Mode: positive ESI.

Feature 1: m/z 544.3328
81.0703 2 / 83.0860 2 / 87.0442 5 C4H7O2+ / 89.0599 16 C4H9O2+ / 93.0701 4 / 95.0495 3 / 99.0442 12 C5H7O2+ / 103.0392 10 C4H7O3+ / 107.0858 3 / 109.0650 3 / 111.0806 2 / 113.0599 2 / 117.0548 72 C5H9O3+ / 119.0855 2 / 123.0805 2 / 125.0597 2 / 133.0862 11 C6H13O3+ / 135.0808 2 / 137.0965 3 / 155.1069 100 C9H15O2+ / 161.0811 6 C7H13O4+ / 161.0966 2 / 169.1226 22 C10H17O2+ / 173.0965 2 / 175.1120 2 / 177.1131 2 / 183.1384 3 / 509.1923 2
Interpretation: Ion C24H50NO12+, likely [M+NH4]+ of C24H46O12; structure open. RT = 6.9 min

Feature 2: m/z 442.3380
83.0858 37 C6H11+ / 89.0599 32 C4H9O2+ / 99.0442 16 C5H7O2+ / 99.0805 4 / 111.0806 40 C7H11O+ / 115.0755 8 C6H11O2+ / 117.0912 49 C6H13O2+ / 129.0912 4 / 133.0861 20 C6H13O3+ / 143.1069 100 C8H15O2+ / 155.1069 25 C9H15O2+ / 169.1226 21 C10H17O2+ / 175.1332 20 C9H19O3+ / 177.1125 6 C8H17O4+ / 233.1751 7 C12H25O4+ / 283.1749 9 C12H27O7+ / 347.1495 4 / 361.1647 4 / 371.1863 3 / 375.1411 3 / 379.1756 4 / 389.1584 4 / 389.1973 3 / 393.1510 4 / 407.1692 6 / 407.2089 4 / 425.1791 3 / 425.3109 6 C21H45O8+ loss of NH3
Interpretation: Ion C21H48NO8+, likely [M+NH4]+ of C21H44O8; structure open. Class: Organooxygen compounds. RT = 6.9 min

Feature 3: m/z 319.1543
93.0700 14 C7H9+ / 95.0494 15 C6H7O+ / 107.0856 14 C8H11+ / 109.0650 13 C7H9O+ / 119.0857 14 C9H11+ / 121.0649 36 C8H9O+ / 133.1014 12 C10H13+ / 135.0806 18 C9H11O+ / 147.0806 25 C10H11O+ / 155.0703 20 C8H11O3+ / 157.1015 16 C12H13+ / 159.0808 13 C11H11O+ / 171.1170 15 C13H15+ / 173.0964 17 C12H13O+ / 185.1328 13 C14H17+ / 199.1120 28 C14H15O+ / 213.1277 36 C15H17O+ / 227.1435 19 C16H19O+ loss of C2H4O4 / 241.1224 56 C16H17O2+ loss of C2H6O3 / 255.1383 62 C17H19O2+ loss of CH2O2 + H2O / 257.1539 13 C17H21O2+ loss of CH2O3 / 259.0974 21 C15H15O4+ loss of C3H8O / 259.1332 48 C16H19O3+ loss of C2H4O2 / 273.1487 28 C17H21O3+ loss of CH2O2 / 283.1331 29 C18H19O3+ loss of 2 H2O / 301.1446 100 C18H21O4+ loss of H2O / 301.1797 16 / 319.1543 73 precursor
Interpretation: Composition C18H23O5+; not identified further. RT = 6.9 min

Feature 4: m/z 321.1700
81.0701 9 C6H9+ / 83.0858 11 C6H11+ / 93.0700 26 C7H9+ / 95.0493 18 C6H7O+ / 95.0857 21 C7H11+ / 97.0650 21 C6H9O+ / 107.0858 7 C8H11+ / 109.0649 15 C7H9O+ / 111.0806 44 C7H11O+ / 119.0857 13 C9H11+ / 121.0650 12 C8H9O+ / 123.0806 8 C8H11O+ / 139.0755 100 C8H11O2+ / 145.1013 12 C11H13+ / 155.1068 9 C9H15O2+ / 157.0863 70 C8H13O3+ / 159.1171 8 C12H15+ / 165.0912 16 C10H13O2+ / 173.0967 7 C12H13O+ / 215.1073 8 C14H15O2+ / 215.1431 7 C15H19O+ / 243.1385 14 C16H19O2+ loss of C2H6O3 / 257.1538 13 C17H21O2+ loss of CH2O2 + H2O / 261.1505 12 / 275.1661 12 / 285.1506 14 / 303.1616 31 / 321.1727 46 precursor
Interpretation: Composition C18H25O5+; not identified further. RT = 6.8 min

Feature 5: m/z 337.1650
105.0700 25 C8H9+ / 107.0857 30 C8H11+ / 109.0649 25 C7H9O+ / 119.0858 31 C9H11+ / 145.1013 26 C11H13+ / 157.1013 29 C12H13+ / 159.1171 26 C12H15+ / 161.0964 25 C11H13O+ / 171.1172 26 C13H15+ / 173.0965 27 C12H13O+ / 185.1326 25 C14H17+ / 199.1120 26 C14H15O+ / 213.1276 32 C15H17O+ / 217.1225 31 C14H17O2+ / 227.1433 25 C16H19O+ / 231.1381 36 C15H19O2+ / 241.1225 30 C16H17O2+ loss of C2H8O4 / 245.1540 33 C16H21O2+ loss of C2H4O4 / 255.1383 31 C17H19O2+ loss of CH6O4 / 259.1333 54 C16H19O3+ loss of C2H6O3 / 273.1489 68 C17H21O3+ loss of CH2O2 + H2O / 277.1439 34 C16H21O4+ loss of C2H4O2 / 291.1592 44 C17H23O4+ loss of CH2O2 / 301.1441 55 C18H21O4+ loss of 2 H2O / 319.1543 100 C18H23O5+ loss of H2O / 319.1912 34 / 320.1567 36 / 337.1643 82 precursor
Interpretation: Composition C18H25O6+; not identified further. RT = 6.8 min

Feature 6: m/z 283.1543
107.0857 62 C8H11+ / 109.0649 32 C7H9O+ / 113.0598 41 C6H9O2+ / 119.0858 36 C9H11+ / 121.1013 37 C9H13+ / 123.0808 38 C8H11O+ / 135.0808 32 C9H11O+ / 159.1172 46 C12H15+ / 163.0757 37 C10H11O2+ / 163.1118 43 C11H15O+ / 177.0912 35 C11H13O2+ / 177.1278 55 C12H17O+ / 181.0863 79 C10H13O3+ / 181.1222 37 C11H17O2+ / 191.1070 33 C12H15O2+ loss of C3H8O3 / 201.1149 49 / 202.1224 41 / 205.1226 90 C13H17O2+ loss of C2H6O3 / 219.1383 55 C14H19O2+ loss of CH2O2 + H2O / 223.0966 32 C12H15O4+ loss of C3H8O / 223.1328 91 C13H19O3+ loss of C2H4O2 / 225.1120 31 C12H17O4+ loss of C3H6O / 233.1177 33 C14H17O3+ loss of CH6O2 / 237.1484 47 C14H21O3+ loss of CH2O2 / 238.0999 81 / 247.1333 53 C15H19O3+ loss of 2 H2O / 265.1439 100 C15H21O4+ loss of H2O / 266.1472 38
Interpretation: Composition C15H23O5+; not identified further. RT = 6.8 min

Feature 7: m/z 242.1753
81.0701 2 / 83.0493 2 / 85.0650 2 / 93.0701 4 / 95.0857 7 C7H11+ / 107.0857 9 C8H11+ / 109.0649 3 / 109.1014 3 / 111.0442 50 C6H7O2+ / 111.0805 2 / 121.1013 2 / 125.0599 11 C7H9O2+ / 127.0755 2 / 135.0806 5 / 135.1170 17 C10H15+ / 137.1327 2 / 139.0756 3 / 145.1014 14 C11H13+ loss of C2H11NO3 / 153.1277 5 C10H17O+ loss of C3H7NO2 / 163.1119 24 C11H15O+ loss of C2H9NO2 / 164.1071 5 C10H14NO+ loss of C3H10O2 / 181.1225 100 C11H17O2+ loss of C2H7NO / 189.1276 3 / 206.1542 10 C13H20NO+ loss of 2 H2O / 207.1383 3 / 224.1648 7 C13H22NO2+ loss of H2O / 225.1488 4 / 242.1751 13 precursor
Interpretation: Composition C13H24NO3+; not identified further. RT = 6.8 min

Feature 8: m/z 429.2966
81.0702 2 / 83.0494 3 / 93.0700 4 / 95.0490 3 / 95.0858 3 / 107.0857 3 / 109.0651 3 / 109.1015 3 / 119.0857 3 / 133.1015 3 / 145.1019 3 / 149.0965 3 / 161.0963 2 / 165.0917 3 / 195.1499 4 / 196.1336 17 C11H18NO2+ / 213.1602 30 C11H21N2O2+ / 214.1441 77 C11H20NO3+ / 223.1815 5 C13H23N2O+ / 224.1650 19 C13H22NO2+ / 231.1710 5 C11H23N2O3+ / 241.1915 33 C13H25N2O2+ / 242.1755 100 C13H24NO3+ / 259.2024 4 / 348.1894 3 / 394.1999 4 / 411.2868 9 C22H39N2O5+ loss of H2O / 429.2907 7
Interpretation: Best formula C22H40N2O6 as [M+H]+; not identified further. RT = 6.9 min

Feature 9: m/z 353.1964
79.0545 2 / 81.0701 4 / 83.0858 7 C6H11+ / 91.0543 3 / 93.0700 18 C7H9+ / 95.0493 14 C6H7O+ / 95.0857 13 C7H11+ / 97.0650 14 C6H9O+ / 105.0699 2 / 109.0650 9 C7H9O+ / 111.0806 34 C7H11O+ / 119.0858 6 C9H11+ / 121.0650 9 C8H9O+ / 139.0755 100 C8H11O2+ / 145.1014 3 / 147.0805 4 C10H11O+ / 157.0862 82 C8H13O3+ / 165.0912 11 C10H13O2+ / 171.1018 4 / 179.1070 3 / 187.1120 2 / 205.1226 2 / 243.1385 2 / 275.1283 2 / 303.1598 3 / 318.1417 3 / 335.1489 2 / 336.1520 2
Interpretation: Composition C19H29O6+; not identified further. RT = 6.8 min

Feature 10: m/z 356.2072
107.0856 15 C8H11+ / 215.1073 15 / 217.1228 15 / 219.1023 16 / 229.1233 15 C15H17O2+ / 233.1178 19 / 233.1538 15 C15H21O2+ / 243.1382 16 C16H19O2+ / 247.1334 15 C15H19O3+ / 247.1699 20 C16H23O2+ / 257.1542 29 C17H21O2+ loss of CH9NO4 / 261.1125 24 C15H17O4+ loss of C3H13NO2 / 261.1487 27 C16H21O3+ loss of C2H9NO3 / 275.1285 15 C16H19O4+ loss of C2H11NO2 / 275.1643 54 C17H23O3+ loss of CH7NO3 / 279.1227 18 C15H19O5+ loss of C3H11NO / 285.1489 20 C18H21O3+ loss of H9NO3 / 289.1073 15 / 289.1438 15 C17H21O4+ loss of CH9NO2 / 293.1385 32 C16H21O5+ loss of C2H9NO / 293.1749 36 C17H25O4+ loss of CH5NO2 / 303.1595 58 C18H23O4+ loss of 2 H2O + NH3 / 307.1176 23 / 307.1544 20 C17H23O5+ loss of CH7NO / 321.1330 42 / 321.1700 100 C18H25O5+ loss of H2O + NH3 / 339.1433 40 / 339.1806 63 C18H27O6+ loss of NH3
Interpretation: Ion C18H30NO6+, likely [M+NH4]+ of C18H26O6; structure open. RT = 6.8 min

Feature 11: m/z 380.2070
107.0858 10 C8H11+ / 119.0858 10 C9H11+ / 145.1013 10 C11H13+ / 171.1168 12 C13H15+ / 187.1116 10 C13H15O+ / 215.1073 10 C14H15O2+ / 225.1278 10 / 239.1434 11 C17H19O+ / 243.1378 12 C16H19O2+ / 253.1590 11 C18H21O+ / 257.1533 17 C17H21O2+ / 267.1382 10 C18H19O2+ / 271.1335 12 C17H19O3+ / 271.1694 20 C18H23O2+ / 281.1541 17 C19H21O2+ loss of CH9NO4 / 285.1487 21 C18H21O3+ loss of C2H9NO3 / 299.1284 11 C18H19O4+ loss of C2H11NO2 / 299.1646 43 C19H23O3+ loss of CH7NO3 / 303.1595 16 C18H23O4+ loss of C2H7NO2 / 317.1386 20 C18H21O5+ loss of C2H9NO / 317.1754 48 C19H25O4+ loss of CH5NO2 / 327.1594 47 C20H23O4+ loss of 2 H2O + NH3 / 327.1961 10 / 345.1330 23 / 345.1703 100 C20H25O5+ loss of H2O + NH3 / 363.1427 30 / 363.1810 91 C20H27O6+ loss of NH3 / 380.2087 19 precursor
Interpretation: Ion C20H30NO6+, likely [M+NH4]+ of C20H26O6; structure open. RT = 6.8 min

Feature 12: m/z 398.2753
83.0858 32 C6H11+ / 89.0599 41 C4H9O2+ / 99.0442 40 C5H7O2+ / 111.0806 38 C7H11O+ / 115.0757 9 C6H11O2+ / 133.0861 29 C6H13O3+ / 143.1069 100 C8H15O2+ / 155.1068 20 C9H15O2+ / 169.1226 83 C10H17O2+ / 177.1124 8 C8H17O4+ / 239.1481 10 / 257.1539 8 / 285.1490 9 / 299.1647 10 / 303.1230 9 / 303.1595 11 / 317.1385 9 / 317.1754 14 / 321.1700 8 / 331.1547 8 / 335.1491 11 / 335.1861 11 / 345.1703 21 / 349.1284 8 / 363.1429 15 / 363.1811 29 / 381.1535 14 / 381.1919 14
Interpretation: Ion C18H40NO8+, likely [M+NH4]+ of C18H36O8; structure open. RT = 6.8 min

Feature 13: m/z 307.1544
83.0494 24 C5H7O+ / 107.0857 36 C8H11+ / 109.0649 100 C7H9O+ / 109.1013 29 C8H13+ / 135.0806 38 C9H11O+ / 145.1014 32 C11H13+ / 151.0756 49 C9H11O2+ / 153.0912 54 C9H13O2+ / 159.1171 29 C12H15+ / 173.0964 48 C12H13O+ / 179.0704 24 C10H11O3+ / 187.1120 42 C13H15O+ / 189.1277 26 C13H17O+ / 195.1017 27 C11H15O3+ / 201.1276 27 C14H17O+ / 215.1069 83 C14H15O2+ loss of C3H8O3 / 229.1225 45 C15H17O2+ loss of C2H6O3 / 231.1383 29 C15H19O2+ loss of C2H4O3 / 243.1382 34 C16H19O2+ loss of CH2O2 + H2O / 247.0963 27 C14H15O4+ loss of C3H8O / 247.1326 32 C15H19O3+ loss of C2H4O2 / 261.1488 37 C16H21O3+ loss of CH2O2 / 271.1331 27 C17H19O3+ loss of 2 H2O / 288.1962 39 / 288.6979 44 / 289.1439 88 C17H21O4+ loss of H2O / 289.1799 56 / 307.1543 93 precursor
Interpretation: Composition C17H23O5+; not identified further. RT = 6.8 min

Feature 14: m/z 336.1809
121.0649 3 / 135.0805 5 C9H11O+ / 147.0807 4 / 167.0710 3 / 171.1170 3 / 181.1013 4 / 187.0757 3 / 195.1172 4 / 197.0966 3 / 199.1119 10 C14H15O+ / 209.1332 3 / 211.1126 3 / 213.1276 13 C15H17O+ / 223.1124 3 / 227.1433 7 C16H19O+ / 237.1285 4 C17H17O+ loss of CH9NO4 / 239.1434 7 C17H19O+ loss of CH7NO4 / 241.1226 28 C16H17O2+ loss of C2H9NO3 / 255.1384 39 C17H19O2+ loss of CH7NO3 / 257.1537 6 C17H21O2+ loss of CH5NO3 / 259.0972 9 C15H15O4+ loss of C3H11NO / 259.1333 19 C16H19O3+ loss of C2H7NO2 / 273.1488 12 C17H21O3+ loss of CH5NO2 / 283.1335 17 C18H19O3+ loss of 2 H2O + NH3 / 301.1440 100 C18H21O4+ loss of H2O + NH3 / 318.1734 3 / 319.1545 98 C18H23O5+ loss of NH3 / 336.1819 8 precursor
Interpretation: Ion C18H26NO5+, likely [M+NH4]+ of C18H22O5; structure open. RT = 6.8 min

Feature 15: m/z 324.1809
109.1014 9 C8H13+ / 117.0548 3 / 121.1013 19 C9H13+ / 133.0862 5 / 141.0548 4 / 151.0392 9 C8H7O3+ / 157.1013 3 / 159.1169 3 / 169.1225 8 C10H17O2+ / 171.1173 3 / 187.1120 4 / 201.1278 5 C14H17O+ / 215.1433 7 C15H19O+ / 217.1599 4 C15H21O+ / 229.1229 5 C15H17O2+ loss of C2H9NO3 / 243.1383 13 C16H19O2+ loss of CH7NO3 / 247.1333 5 C15H19O3+ loss of C2H7NO2 / 261.1490 81 C16H21O3+ loss of CH5NO2 / 271.1333 6 C17H19O3+ loss of 2 H2O + NH3 / 271.1698 4 / 275.1283 3 / 289.1079 4 / 289.1439 21 C17H21O4+ loss of H2O + NH3 / 289.1797 7 / 306.1738 3 / 307.1544 100 C17H23O5+ loss of NH3 / 307.1881 6 / 324.1825 11 precursor
Interpretation: Ion C17H26NO5+, likely [M+NH4]+ of C17H22O5; structure open. RT = 6.8 min

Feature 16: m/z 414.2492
83.0494 39 C5H7O+ / 93.0700 15 C7H9+ / 95.0492 34 C6H7O+ / 95.0856 33 C7H11+ / 97.0649 20 C6H9O+ / 107.0857 18 C8H11+ / 109.0649 29 C7H9O+ / 121.1013 17 C9H13+ / 123.0805 21 C8H11O+ / 125.0599 44 C7H9O2+ / 133.1012 11 C10H13+ / 137.0963 24 C9H13O+ / 139.1118 26 C9H15O+ / 140.1071 17 C8H14NO+ / 143.0704 47 C7H11O3+ / 161.0963 12 C11H13O+ / 163.1120 13 C11H15O+ / 165.0912 65 C10H13O2+ / 179.1069 15 C11H15O2+ / 179.1431 12 C12H19O+ / 183.1018 100 C10H15O3+ / 201.1122 35 C10H17O4+ / 207.1018 21 C12H15O3+ / 214.1440 31 C11H20NO3+ / 285.1851 19 C19H25O2+ / 303.1955 15 C19H27O3+ / 378.2280 12 C21H32NO5+ loss of 2 H2O / 379.1752 13
Interpretation: Composition C21H36NO7+; not identified further. RT = 6.8 min

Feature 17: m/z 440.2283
107.0857 26 C8H11+ / 109.0649 26 C7H9O+ / 119.0858 28 C9H11+ / 145.1014 34 C11H13+ / 267.1379 24 / 281.1537 25 C19H21O2+ / 299.1285 25 / 299.1649 36 C19H23O3+ / 313.1435 24 C19H21O4+ / 313.1804 29 C20H25O3+ / 327.1593 49 C20H23O4+ / 331.1543 24 C19H23O5+ / 341.1753 50 C21H25O4+ loss of CH9NO4 / 345.1332 34 C19H21O6+ loss of C3H13NO2 / 345.1705 43 C20H25O5+ loss of C2H9NO3 / 359.1479 33 / 359.1858 71 C21H27O5+ loss of CH7NO3 / 363.1814 34 C20H27O6+ loss of C2H7NO2 / 369.1697 26 C22H25O5+ loss of H9NO3 / 373.1653 33 C21H25O6+ loss of CH9NO2 / 377.1584 38 / 377.1966 41 C21H29O6+ loss of CH5NO2 / 387.1804 69 C22H27O6+ loss of 2 H2O + NH3 / 391.1808 33 / 405.1522 55 / 405.1919 100 C22H29O7+ loss of H2O + NH3 / 423.1599 28 / 423.2101 62
Interpretation: Ion C22H34NO8+, likely [M+NH4]+ of C22H30O8; structure open. RT = 6.8 min

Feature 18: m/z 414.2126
83.0494 40 C5H7O+ / 93.0700 17 C7H9+ / 95.0493 31 C6H7O+ / 95.0857 32 C7H11+ / 97.0650 19 C6H9O+ / 107.0856 20 C8H11+ / 109.0649 29 C7H9O+ / 121.1013 19 C9H13+ / 123.0806 25 C8H11O+ / 125.0599 43 C7H9O2+ / 137.0962 24 C9H13O+ / 139.1119 26 C9H15O+ / 140.1070 15 / 143.0705 43 C7H11O3+ / 165.0913 63 C10H13O2+ / 179.1069 14 C11H15O2+ / 183.1019 100 C10H15O3+ / 201.1120 38 C10H17O4+ / 207.1019 23 C12H15O3+ / 214.1441 30 C11H20NO3+ / 285.1852 16 C19H25O2+ / 301.1441 14 C18H21O4+ / 303.1951 14 C19H27O3+ / 319.1545 14 C18H23O5+ loss of C2H9NO3 / 333.1703 16 C19H25O5+ loss of CH7NO3 / 347.1497 14 C19H23O6+ loss of CH9NO2 / 361.1651 16 C20H25O6+ loss of 2 H2O + NH3 / 379.1761 33 C20H27O7+ loss of H2O + NH3
Interpretation: Composition C20H32NO8+; not identified further. RT = 6.8 min

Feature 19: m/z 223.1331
95.0856 3 / 105.0698 1 / 107.0856 2 / 109.0648 1 / 109.1013 2 / 119.0856 2 / 121.0649 1 / 121.1013 1 / 123.0805 1 / 133.1012 2 / 135.0804 1 / 135.1169 1 / 137.0963 2 / 145.1012 1 / 147.0806 2 / 159.1170 9 C12H15+ loss of CH2O2 + H2O / 161.1326 1 / 163.1119 3 / 165.0912 100 C10H13O2+ loss of C3H6O / 177.1275 14 C12H17O+ loss of CH2O2 / 205.1224 8 C13H17O2+ loss of H2O / 223.1330 57 precursor
Interpretation: Ion C13H19O3+, likely [M+H]+ of C13H18O3; structure open. RT = 6.9 min

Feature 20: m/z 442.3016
83.0858 12 C6H11+ / 87.0442 4 / 89.0599 36 C4H9O2+ / 99.0442 18 C5H7O2+ / 99.0806 3 / 111.0806 14 C7H11O+ / 115.0756 5 C6H11O2+ / 117.0911 32 C6H13O2+ / 125.0962 4 C8H13O+ / 133.0861 30 C6H13O3+ / 143.1069 38 C8H15O2+ / 155.1068 9 C9H15O2+ / 169.1226 100 C10H17O2+ / 175.1332 14 C9H19O3+ / 177.1124 6 C8H17O4+ / 233.1751 5 C12H25O4+ / 283.1745 4 C12H27O7+ / 329.1384 2 / 347.1490 3 / 361.1646 3 / 361.2020 2 / 389.2002 3 / 393.1524 3 / 407.1690 5 / 407.2090 3 / 407.2643 3 / 425.1801 2 / 425.3142 4
Interpretation: Ion C20H44NO9+, likely [M+NH4]+ of C20H40O9; structure open. RT = 6.9 min

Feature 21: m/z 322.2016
93.0699 2 C7H9+ / 95.0857 1 C7H11+ / 107.0857 2 C8H11+ / 109.0650 2 C7H9O+ / 121.0649 15 C8H9O+ / 121.1012 2 C9H13+ / 123.0806 2 C8H11O+ / 124.0758 8 C7H10NO+ / 138.0914 4 C8H12NO+ / 164.1069 2 C10H14NO+ / 192.1382 3 C12H18NO+ / 208.1335 2 C12H18NO2+ / 220.1335 6 C13H18NO2+ / 222.1495 2 C13H20NO2+ / 238.1442 3 C13H20NO3+ loss of C5H8O / 241.1586 1 C17H21O+ loss of CH7NO3 / 259.1330 2 C16H19O3+ loss of C2H9NO / 259.1694 1 C17H23O2+ loss of CH5NO2 / 269.1535 1 C18H21O2+ loss of 2 H2O + NH3 / 278.1751 1 C16H24NO3+ loss of C2H4O / 286.1805 4 C18H24NO2+ loss of 2 H2O / 287.1286 3 / 287.1642 5 C18H23O3+ loss of H2O + NH3 / 304.1596 2 / 304.1911 25 C18H26NO3+ loss of H2O / 305.1385 5 / 305.1751 5 C18H25O4+ loss of NH3 / 322.2018 100 precursor
Interpretation: Composition C18H28NO4+; not identified further. RT = 6.9 min

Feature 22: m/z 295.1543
83.0494 23 C5H7O+ / 97.0286 37 C5H5O2+ / 105.0700 31 C8H9+ / 111.0442 45 C6H7O2+ / 119.0858 28 C9H11+ / 121.1013 81 C9H13+ / 133.1014 24 C10H13+ / 139.0392 38 C7H7O3+ / 145.1015 26 C11H13+ / 157.0499 53 C7H9O4+ / 158.0532 44 / 161.1327 34 C12H17+ / 165.0913 33 C10H13O2+ / 173.0965 43 C12H13O+ / 175.1120 44 C12H15O+ / 189.1277 59 C13H17O+ / 191.1070 61 C12H15O2+ / 207.1383 33 C13H19O2+ loss of C3H4O3 / 213.1278 35 C15H17O+ loss of CH6O4 / 217.1228 68 C14H17O2+ loss of C2H6O3 / 231.1384 93 C15H19O2+ loss of CH2O2 + H2O / 235.1333 29 C14H19O3+ loss of C2H4O2 / 245.1179 25 C15H17O3+ loss of CH6O2 / 249.1489 52 C15H21O3+ loss of CH2O2 / 259.1333 72 C16H19O3+ loss of 2 H2O / 263.1268 29 / 277.1440 100 C16H21O4+ loss of H2O / 295.1529 42 precursor
Interpretation: Ion C16H23O5+, likely [M+H]+ of C16H22O5; structure open. RT = 6.8 min

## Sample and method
Source given for the study: Ocean Environmental Samples
Acquired on: Q Exactive
Method: Q Exactive
Title: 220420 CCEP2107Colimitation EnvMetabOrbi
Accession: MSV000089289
